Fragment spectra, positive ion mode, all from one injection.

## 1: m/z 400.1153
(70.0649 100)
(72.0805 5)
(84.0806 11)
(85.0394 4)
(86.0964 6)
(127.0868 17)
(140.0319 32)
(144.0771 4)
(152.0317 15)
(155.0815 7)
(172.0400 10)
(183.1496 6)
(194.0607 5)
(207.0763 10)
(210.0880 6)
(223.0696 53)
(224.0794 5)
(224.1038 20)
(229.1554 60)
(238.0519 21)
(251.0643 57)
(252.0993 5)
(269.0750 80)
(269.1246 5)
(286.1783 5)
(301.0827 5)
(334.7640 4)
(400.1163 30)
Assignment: Ion C14H23N3NaO7S+, likely [M+Na]+ of C14H23N3O7S; structure open. Likely class: Carboxylic acids and derivatives. Another ion of the same compound would help confirm this. (p = 0.91). Observed at 2.6 min.
Annotated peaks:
m/z 70.0649 C4H8N+
m/z 72.0805 C4H10N+
m/z 84.0806 C5H10N+
m/z 85.0394 C3H5N2O+
m/z 86.0964 C5H12N+
m/z 127.0868 C6H11N2O+
m/z 140.0319 C4H7NNaO3+
m/z 144.0771 C5H10N3O2+
m/z 152.0317 C5H7NNaO3+
m/z 155.0815 C7H11N2O2+
m/z 183.1496 C10H19N2O+
m/z 207.0763 C10H11N2O3+
m/z 223.0696 C8H12N2NaO4+
m/z 229.1554 C11H21N2O3+
m/z 251.0643 C9H12N2NaO5+
m/z 269.0750 C9H14N2NaO6+
m/z 301.0827 C10H18N2NaO5S+
m/z 400.1163 C14H23N3NaO7S+ (precursor)

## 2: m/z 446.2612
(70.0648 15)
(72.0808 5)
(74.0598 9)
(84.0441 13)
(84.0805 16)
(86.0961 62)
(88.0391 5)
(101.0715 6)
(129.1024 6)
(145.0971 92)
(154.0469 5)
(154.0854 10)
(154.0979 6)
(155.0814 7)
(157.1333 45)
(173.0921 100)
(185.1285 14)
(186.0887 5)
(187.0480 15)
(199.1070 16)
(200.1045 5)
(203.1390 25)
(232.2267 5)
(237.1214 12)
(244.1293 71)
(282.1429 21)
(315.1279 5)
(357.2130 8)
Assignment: Ion C19H36N5O7+, likely [M+H]+ of C19H35N5O7; structure open. (p = 0.97). Observed at 2.5 min.
Annotated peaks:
m/z 70.0648 C4H8N+
m/z 72.0808 C4H10N+
m/z 74.0598 C3H8NO+
m/z 84.0441 C4H6NO+
m/z 84.0805 C5H10N+
m/z 86.0961 C5H12N+
m/z 88.0391 C3H6NO2+
m/z 101.0715 C4H9N2O+
m/z 129.1024 C6H13N2O+
m/z 145.0971 C6H13N2O2+
m/z 154.0854 C8H12NO2+
m/z 154.0979 C7H12N3O+
m/z 155.0814 C7H11N2O2+
m/z 157.1333 C8H17N2O+
m/z 173.0921 C7H13N2O3+
m/z 185.1285 C9H17N2O2+
m/z 199.1070 C9H15N2O3+
m/z 203.1390 C9H19N2O3+
m/z 232.2267 C13H30NO2+
m/z 244.1293 C10H18N3O4+
m/z 357.2130 C16H29N4O5+

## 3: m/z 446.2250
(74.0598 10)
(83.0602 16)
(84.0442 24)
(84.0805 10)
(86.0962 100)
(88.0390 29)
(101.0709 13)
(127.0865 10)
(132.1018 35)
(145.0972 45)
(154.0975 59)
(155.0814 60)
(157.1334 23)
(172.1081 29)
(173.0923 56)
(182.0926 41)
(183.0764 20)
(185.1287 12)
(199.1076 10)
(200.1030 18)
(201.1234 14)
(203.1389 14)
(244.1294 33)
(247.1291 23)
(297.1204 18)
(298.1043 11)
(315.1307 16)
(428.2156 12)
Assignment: Ion C18H32N5O8+, likely [M+H]+ of C18H31N5O8; structure open. (p = 0.97). Observed at 2.5 min.
Annotated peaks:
m/z 74.0598 C3H8NO+
m/z 83.0602 C4H7N2+
m/z 84.0442 C4H6NO+
m/z 84.0805 C5H10N+
m/z 86.0962 C5H12N+
m/z 88.0390 C3H6NO2+
m/z 101.0709 C4H9N2O+
m/z 127.0865 C6H11N2O+
m/z 132.1018 C6H14NO2+
m/z 145.0972 C6H13N2O2+
m/z 154.0975 C7H12N3O+
m/z 155.0814 C7H11N2O2+
m/z 157.1334 C8H17N2O+
m/z 172.1081 C7H14N3O2+
m/z 173.0923 C7H13N2O3+
m/z 182.0926 C8H12N3O2+
m/z 183.0764 C8H11N2O3+
m/z 185.1287 C9H17N2O2+
m/z 199.1076 C9H15N2O3+
m/z 200.1030 C8H14N3O3+
m/z 201.1234 C9H17N2O3+
m/z 203.1389 C9H19N2O3+
m/z 244.1294 C10H18N3O4+
m/z 247.1291 C10H19N2O5+
m/z 297.1204 C14H19NO6+•
m/z 298.1043 C14H18O7+•

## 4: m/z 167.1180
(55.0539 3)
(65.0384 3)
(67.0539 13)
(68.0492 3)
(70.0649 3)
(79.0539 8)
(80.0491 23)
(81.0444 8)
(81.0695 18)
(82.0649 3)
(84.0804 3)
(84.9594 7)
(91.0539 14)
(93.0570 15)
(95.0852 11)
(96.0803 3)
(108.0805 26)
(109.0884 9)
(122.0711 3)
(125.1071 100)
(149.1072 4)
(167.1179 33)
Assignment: The ion is C9H15N2O+. (p = 1.00). Observed at 2.4 min.
Annotated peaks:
m/z 67.0539 C5H7+
m/z 79.0539 C6H7+
m/z 80.0491 C5H6N+
m/z 81.0444 C4H5N2+
m/z 81.0695 C6H9+
m/z 91.0539 C7H7+
m/z 93.0570 C6H7N+•
m/z 95.0852 C7H11+
m/z 108.0805 C7H10N+
m/z 125.1071 C7H13N2+
m/z 167.1179 C9H15N2O+ (precursor)

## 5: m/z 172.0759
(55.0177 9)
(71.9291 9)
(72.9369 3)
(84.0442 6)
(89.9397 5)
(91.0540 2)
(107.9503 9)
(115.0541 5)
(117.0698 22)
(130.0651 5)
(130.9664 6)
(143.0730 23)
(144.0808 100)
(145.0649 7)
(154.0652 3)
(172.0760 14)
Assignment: The ion is C11H10NO+. (p = 1.00). Observed at 2.6 min.
Annotated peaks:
m/z 55.0177 C3H3O+
m/z 84.0442 C4H6NO+
m/z 115.0541 C9H7+
m/z 117.0698 C9H9+
m/z 130.0651 C9H8N+
m/z 143.0730 C10H9N+•
m/z 144.0808 C10H10N+
m/z 145.0649 C10H9O+
m/z 172.0760 C11H10NO+ (precursor)

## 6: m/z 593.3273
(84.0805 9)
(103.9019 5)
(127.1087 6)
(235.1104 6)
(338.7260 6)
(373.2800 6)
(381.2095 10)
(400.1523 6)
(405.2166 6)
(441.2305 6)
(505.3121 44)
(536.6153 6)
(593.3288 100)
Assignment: Ion C26H46N6NaO8+, likely [M+Na]+ of C26H46N6O8; structure open. Another ion of the same compound would help confirm this. (p = 0.93). Observed at 2.6 min.
Annotated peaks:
m/z 84.0805 C5H10N+
m/z 235.1104 C15H13N3+•
m/z 373.2800 C18H37N4O4+
m/z 441.2305 C18H34N4NaO7+
m/z 593.3288 C26H46N6NaO8+ (precursor)

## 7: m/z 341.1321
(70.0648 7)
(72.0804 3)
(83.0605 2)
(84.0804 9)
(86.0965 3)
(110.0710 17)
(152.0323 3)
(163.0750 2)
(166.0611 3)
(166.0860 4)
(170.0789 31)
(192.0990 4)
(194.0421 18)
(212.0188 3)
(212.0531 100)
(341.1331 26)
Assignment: Ion C13H22N2NaO7+, likely [M+Na]+ of C13H22N2O7; structure open. Likely class: Carboxylic acids and derivatives. (p = 0.97). Observed at 2.5 min.
Annotated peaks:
m/z 70.0648 C4H8N+
m/z 84.0804 C5H10N+
m/z 166.0860 C9H12NO2+
m/z 170.0789 C6H13NNaO3+
m/z 192.0990 C9H15NNaO2+
m/z 194.0421 C7H9NNaO4+
m/z 212.0531 C7H11NNaO5+
m/z 341.1331 C13H22N2NaO7+ (precursor)

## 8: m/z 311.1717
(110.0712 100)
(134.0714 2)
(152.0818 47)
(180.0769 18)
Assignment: Ion C14H23N4O4+, likely [M+H]+ of C14H22N4O4; structure open. Likely class: Carboxylic acids and derivatives. (p = 0.99). Observed at 2.5 min.
Annotated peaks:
m/z 110.0712 C5H8N3+
m/z 152.0818 C7H10N3O+
m/z 180.0769 C8H10N3O2+

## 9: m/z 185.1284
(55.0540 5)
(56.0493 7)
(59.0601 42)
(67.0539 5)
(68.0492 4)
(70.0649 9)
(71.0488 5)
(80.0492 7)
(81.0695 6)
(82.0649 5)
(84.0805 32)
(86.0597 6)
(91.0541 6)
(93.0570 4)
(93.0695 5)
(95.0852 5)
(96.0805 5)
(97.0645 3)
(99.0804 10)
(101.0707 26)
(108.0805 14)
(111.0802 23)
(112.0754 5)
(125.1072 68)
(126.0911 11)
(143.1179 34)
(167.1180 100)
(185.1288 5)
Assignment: The ion is C9H17N2O2+. (p = 1.00). Observed at 2.4 min.
Annotated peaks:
m/z 55.0540 C4H7+
m/z 56.0493 C3H6N+
m/z 59.0601 C2H7N2+
m/z 67.0539 C5H7+
m/z 68.0492 C4H6N+
m/z 70.0649 C4H8N+
m/z 71.0488 C4H7O+
m/z 80.0492 C5H6N+
m/z 81.0695 C6H9+
m/z 82.0649 C5H8N+
m/z 84.0805 C5H10N+
m/z 86.0597 C4H8NO+
m/z 91.0541 C7H7+
m/z 93.0695 C7H9+
m/z 95.0852 C7H11+
m/z 96.0805 C6H10N+
m/z 99.0804 C6H11O+
m/z 101.0707 C4H9N2O+
m/z 108.0805 C7H10N+
m/z 111.0802 C7H11O+
m/z 112.0754 C6H10NO+
m/z 125.1072 C7H13N2+
m/z 126.0911 C7H12NO+
m/z 143.1179 C7H15N2O+
m/z 167.1180 C9H15N2O+
m/z 185.1288 C9H17N2O2+ (precursor)

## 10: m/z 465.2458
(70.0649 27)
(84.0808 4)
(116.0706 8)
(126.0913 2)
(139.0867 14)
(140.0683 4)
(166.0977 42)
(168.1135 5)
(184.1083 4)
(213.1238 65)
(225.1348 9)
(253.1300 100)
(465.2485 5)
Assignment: Best formula C21H32N6O6 as [M+H]+; not identified further. Observed at 2.3 min.
Annotated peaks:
m/z 70.0649 C4H8N+
m/z 116.0706 C5H10NO2+
m/z 139.0867 C7H11N2O+
m/z 166.0977 C8H12N3O+
m/z 168.1135 C8H14N3O+
m/z 184.1083 C8H14N3O2+
m/z 213.1238 C10H17N2O3+
m/z 225.1348 C10H17N4O2+
m/z 253.1300 C11H17N4O3+
m/z 465.2485 C21H33N6O6+ (precursor)

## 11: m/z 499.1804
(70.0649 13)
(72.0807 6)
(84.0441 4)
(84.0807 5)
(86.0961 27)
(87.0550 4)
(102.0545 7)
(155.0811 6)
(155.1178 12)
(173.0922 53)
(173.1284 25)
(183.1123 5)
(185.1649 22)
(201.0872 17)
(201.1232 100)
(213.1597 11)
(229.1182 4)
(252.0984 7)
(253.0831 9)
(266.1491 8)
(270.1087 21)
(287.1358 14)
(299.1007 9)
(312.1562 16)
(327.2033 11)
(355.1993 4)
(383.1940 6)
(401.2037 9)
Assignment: Ion C17H32N4O11P+, likely [M+H]+ of C17H31N4O11P; structure open. (p = 0.98). Observed at 2.4 min.
Annotated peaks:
m/z 70.0649 C4H8N+
m/z 72.0807 C4H10N+
m/z 84.0441 C4H6NO+
m/z 84.0807 C5H10N+
m/z 86.0961 C5H12N+
m/z 87.0550 C3H7N2O+
m/z 102.0545 C4H8NO2+
m/z 155.0811 C7H11N2O2+
m/z 155.1178 C8H15N2O+
m/z 173.0922 C7H13N2O3+
m/z 173.1284 C8H17N2O2+
m/z 183.1123 C9H15N2O2+
m/z 185.1649 C10H21N2O+
m/z 201.0872 C8H13N2O4+
m/z 201.1232 C9H17N2O3+
m/z 213.1597 C11H21N2O2+
m/z 229.1182 C10H17N2O4+
m/z 252.0984 C11H14N3O4+
m/z 253.0831 C9H18O6P+
m/z 266.1491 C13H20N3O3+
m/z 270.1087 C11H16N3O5+
m/z 299.1007 C9H20N2O7P+
m/z 355.1993 C14H32N2O6P+
m/z 383.1940 C15H32N2O7P+
m/z 401.2037 C17H29N4O7+

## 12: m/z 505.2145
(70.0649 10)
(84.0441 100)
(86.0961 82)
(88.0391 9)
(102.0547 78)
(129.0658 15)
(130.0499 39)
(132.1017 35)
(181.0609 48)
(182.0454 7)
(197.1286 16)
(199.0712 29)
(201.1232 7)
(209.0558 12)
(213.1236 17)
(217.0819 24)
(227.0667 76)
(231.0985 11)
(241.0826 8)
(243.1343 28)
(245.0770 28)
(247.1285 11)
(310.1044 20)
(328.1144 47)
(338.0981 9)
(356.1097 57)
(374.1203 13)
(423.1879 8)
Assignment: Ion C20H33N4O11+, likely [M+H]+ of C20H32N4O11; structure open. (p = 0.96). Observed at 2.6 min.
Annotated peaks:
m/z 70.0649 C4H8N+
m/z 84.0441 C4H6NO+
m/z 86.0961 C5H12N+
m/z 88.0391 C3H6NO2+
m/z 102.0547 C4H8NO2+
m/z 129.0658 C5H9N2O2+
m/z 130.0499 C5H8NO3+
m/z 132.1017 C6H14NO2+
m/z 181.0609 C8H9N2O3+
m/z 182.0454 C8H8NO4+
m/z 197.1286 C10H17N2O2+
m/z 199.0712 C8H11N2O4+
m/z 201.1232 C9H17N2O3+
m/z 209.0558 C9H9N2O4+
m/z 213.1236 C10H17N2O3+
m/z 217.0819 C8H13N2O5+
m/z 227.0667 C9H11N2O5+
m/z 241.0826 C10H13N2O5+
m/z 243.1343 C11H19N2O4+
m/z 245.0770 C9H13N2O6+
m/z 247.1285 C10H19N2O5+
m/z 310.1044 C15H18O7+•
m/z 328.1144 C13H18N3O7+
m/z 423.1879 C19H27N4O7+

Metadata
Organism or sample type: Amycolatopsis japonicum
Acquired on: Orbitrap ID-X
Preparation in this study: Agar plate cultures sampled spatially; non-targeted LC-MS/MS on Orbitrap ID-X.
Genotype: EDDS gene deletion mutant
Setting: agar plate
Title: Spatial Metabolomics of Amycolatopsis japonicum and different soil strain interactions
